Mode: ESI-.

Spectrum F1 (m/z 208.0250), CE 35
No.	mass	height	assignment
1	65.9969	9
2	114.0084	8
3	126.0082	66
4	153.0191	200	C7H5O4-
5	154.0223	6
6	165.0191	45
7	179.0223	296	C8H5NO4-•
8	180.0301	198	C8H6NO4-
9	181.0141	31	C8H5O5-
10	181.0316	6
11	190.0146	8
12	206.0097	31
13	208.0252	999	precursor
Interpretation: C9H6NO5- fits the precursor and fragments; [M-H]- of C9H7NO5. Structure not assigned. Retention 51 s.

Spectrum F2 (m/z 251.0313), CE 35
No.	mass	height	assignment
1	126.0081	38
2	153.0191	111	C7H5O4-
3	165.0192	70	C8H5O4-
4	179.0225	30
5	180.0040	25
6	180.0302	999	C8H6NO4-
7	181.0073	21
8	181.0337	46
9	206.0095	421
10	207.0413	27
11	208.0255	78	C9H6NO5-
12	214.9254	38
13	251.0313	105	precursor
Interpretation: Level 4: C10H7N2O6-. Retention 1405 s.

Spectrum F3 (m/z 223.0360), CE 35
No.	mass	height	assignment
1	126.0082	75
2	153.0191	352	C7H5O4-
3	168.0302	41	C7H6NO4-
4	179.0225	28
5	180.0301	999	C8H6NO4-
6	196.0250	24
7	206.0094	279
8	223.0363	207	precursor
Interpretation: Ion C9H7N2O5-; neutral C9H8N2O5, RDBE 7; structure open. Retention 8 s.

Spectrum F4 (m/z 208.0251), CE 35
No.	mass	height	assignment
1	65.9971	9
2	93.0078	7
3	126.0082	64
4	153.0191	205	C7H5O4-
5	154.0222	7
6	165.0191	44
7	179.0222	285	C8H5NO4-•
8	180.0302	191	C8H6NO4-
9	181.0140	34	C8H5O5-
10	190.0142	8
11	206.0096	24
12	208.0251	999	precursor
Interpretation: C9H6NO5- fits the precursor and fragments; [M-H]- of C9H7NO5. Structure not assigned. Retention 28 s.

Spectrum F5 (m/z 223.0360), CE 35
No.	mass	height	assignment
1	126.0081	78
2	153.0191	332	C7H5O4-
3	168.0302	51	C7H6NO4-
4	179.0221	25
5	180.0302	999	C8H6NO4-
6	196.0251	30
7	206.0095	270
8	223.0364	227	precursor
Interpretation: Formula only (level 4): C9H8N2O5, [M-H]-. Retention 31 s.

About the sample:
This injection: a blank or control run
